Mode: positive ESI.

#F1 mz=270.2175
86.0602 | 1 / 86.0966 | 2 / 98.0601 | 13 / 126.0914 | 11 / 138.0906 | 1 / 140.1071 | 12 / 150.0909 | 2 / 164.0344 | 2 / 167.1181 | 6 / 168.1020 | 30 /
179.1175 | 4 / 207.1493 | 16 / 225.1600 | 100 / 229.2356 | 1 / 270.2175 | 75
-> Likely formula C14H27N3O2 ([M+H]+, ion C14H28N3O2+). RT 14.2 min.

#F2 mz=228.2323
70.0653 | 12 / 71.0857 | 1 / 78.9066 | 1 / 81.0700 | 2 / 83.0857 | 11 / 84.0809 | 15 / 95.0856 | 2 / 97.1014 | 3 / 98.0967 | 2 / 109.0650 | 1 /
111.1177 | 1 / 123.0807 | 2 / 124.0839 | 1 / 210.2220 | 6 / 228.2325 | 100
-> Likely formula C14H29NO ([M+H]+, ion C14H30NO+). RT 14.3 min.
Structure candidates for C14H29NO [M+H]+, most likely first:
  N-tetradecylidenehydroxylamine, CCCCCCCCCCCCCC=NO, p=0.15
  other, p=0.85

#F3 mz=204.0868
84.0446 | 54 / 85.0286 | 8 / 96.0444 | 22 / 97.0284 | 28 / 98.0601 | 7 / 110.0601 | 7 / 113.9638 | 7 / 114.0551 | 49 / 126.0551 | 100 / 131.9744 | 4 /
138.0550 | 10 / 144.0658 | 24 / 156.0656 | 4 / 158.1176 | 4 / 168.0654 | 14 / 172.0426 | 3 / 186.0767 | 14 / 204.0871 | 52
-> The ion is C8H14NO5+. Likely class: Organooxygen compounds. RT 14.2 min.

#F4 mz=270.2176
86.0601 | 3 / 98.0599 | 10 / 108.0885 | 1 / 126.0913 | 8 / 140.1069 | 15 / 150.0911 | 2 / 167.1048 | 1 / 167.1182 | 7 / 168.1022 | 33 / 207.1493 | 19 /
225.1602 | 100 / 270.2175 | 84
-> Likely formula C14H27N3O2 ([M+H]+, ion C14H28N3O2+). RT 14.3 min.

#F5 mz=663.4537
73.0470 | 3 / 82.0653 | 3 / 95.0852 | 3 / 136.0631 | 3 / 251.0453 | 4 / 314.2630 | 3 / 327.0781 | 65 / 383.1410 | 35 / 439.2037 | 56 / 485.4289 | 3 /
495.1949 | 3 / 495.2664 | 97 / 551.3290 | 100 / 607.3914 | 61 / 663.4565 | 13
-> No confident match or formula. RT 14.4 min.

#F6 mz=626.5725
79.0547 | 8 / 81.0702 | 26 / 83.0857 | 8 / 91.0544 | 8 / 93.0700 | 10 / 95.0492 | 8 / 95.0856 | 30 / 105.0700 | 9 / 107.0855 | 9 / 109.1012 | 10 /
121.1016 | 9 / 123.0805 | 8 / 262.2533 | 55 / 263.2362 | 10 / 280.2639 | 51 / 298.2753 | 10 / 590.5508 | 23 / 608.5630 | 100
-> Likely formula C38H75NO5 ([M+H]+, ion C38H76NO5+). RT 14.3 min.

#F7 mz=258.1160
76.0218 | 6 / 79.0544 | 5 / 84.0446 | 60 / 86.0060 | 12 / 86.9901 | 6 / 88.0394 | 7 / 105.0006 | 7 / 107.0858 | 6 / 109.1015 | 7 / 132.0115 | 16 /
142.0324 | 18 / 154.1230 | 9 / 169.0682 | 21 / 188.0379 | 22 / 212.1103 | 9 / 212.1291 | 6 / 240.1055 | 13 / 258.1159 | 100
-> The ion is C12H20NO3S+. RT 14.1 min.

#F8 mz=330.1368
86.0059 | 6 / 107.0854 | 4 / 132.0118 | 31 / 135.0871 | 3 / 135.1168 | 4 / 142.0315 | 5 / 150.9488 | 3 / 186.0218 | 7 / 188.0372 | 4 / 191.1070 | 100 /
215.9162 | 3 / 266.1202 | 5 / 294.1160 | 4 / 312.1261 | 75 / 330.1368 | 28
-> The ion is C15H24NO5S+. Likely class: Carboxylic acids and derivatives. RT 14.3 min.

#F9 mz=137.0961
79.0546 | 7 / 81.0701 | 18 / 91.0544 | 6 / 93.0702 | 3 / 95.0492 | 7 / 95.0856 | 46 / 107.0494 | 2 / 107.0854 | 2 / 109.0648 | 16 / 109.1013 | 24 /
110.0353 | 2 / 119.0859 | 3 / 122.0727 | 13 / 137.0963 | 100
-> The ion is C9H13O+. RT 14.2 min.
Structure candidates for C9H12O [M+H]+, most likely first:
  4-Ethyl-2-methylphenol, CCc1ccc(O)c(C)c1, p=0.05
  2-Ethyl-6-methylphenol, CCc1cccc(C)c1O, p=0.04
  Cc1ccc(C(C)O)cc1, p=0.04
  2-Ethyl-4-methylphenol, CCc1cc(C)ccc1O, p=0.03
  other, p=0.84

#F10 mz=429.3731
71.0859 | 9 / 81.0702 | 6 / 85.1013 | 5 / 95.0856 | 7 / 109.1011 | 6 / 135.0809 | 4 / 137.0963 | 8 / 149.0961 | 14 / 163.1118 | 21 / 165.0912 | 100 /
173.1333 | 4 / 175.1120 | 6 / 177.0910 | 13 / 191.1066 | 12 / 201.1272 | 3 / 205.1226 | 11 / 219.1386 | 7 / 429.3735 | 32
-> The ion is C29H49O2+. RT 14.2 min.

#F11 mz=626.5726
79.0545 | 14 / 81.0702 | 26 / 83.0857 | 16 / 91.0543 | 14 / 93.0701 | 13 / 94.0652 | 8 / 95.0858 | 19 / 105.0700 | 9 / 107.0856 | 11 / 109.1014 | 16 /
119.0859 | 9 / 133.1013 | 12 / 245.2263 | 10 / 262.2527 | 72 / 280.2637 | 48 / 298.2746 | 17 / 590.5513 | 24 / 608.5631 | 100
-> The ion is C38H76NO5+. RT 14.1 min.

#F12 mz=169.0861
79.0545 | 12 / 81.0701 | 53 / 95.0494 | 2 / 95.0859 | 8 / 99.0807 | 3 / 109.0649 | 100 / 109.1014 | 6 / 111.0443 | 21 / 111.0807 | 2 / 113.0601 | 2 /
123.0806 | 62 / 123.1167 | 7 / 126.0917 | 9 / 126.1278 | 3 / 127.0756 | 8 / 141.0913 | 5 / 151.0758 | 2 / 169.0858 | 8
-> Likely formula C9H12O3 ([M+H]+, ion C9H13O3+). RT 14.1 min.
Structure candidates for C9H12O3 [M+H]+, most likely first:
  3-methyl-2-(3-oxobutyl)-2H-furan-5-one, CC(=O)CCC1OC(=O)C=C1C, p=0.40
  3,5-dimethyl-5-(2-oxopropyl)furan-2-one, CC(=O)CC1(C)C=C(C)C(=O)O1, p=0.10
  CC(=O)CCC1=C(C)COC1=O (in silico), p=0.05
  other, p=0.45

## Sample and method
Organism or sample type: Solanum lycopersicum
MS platform: Q Exactive
Run details: extract: methanol-water (1:1); method: Scherzo column, positive ESI, Q Exactive; material: Seed
Data set: Tomato Endophyte Positive Mode
MassIVE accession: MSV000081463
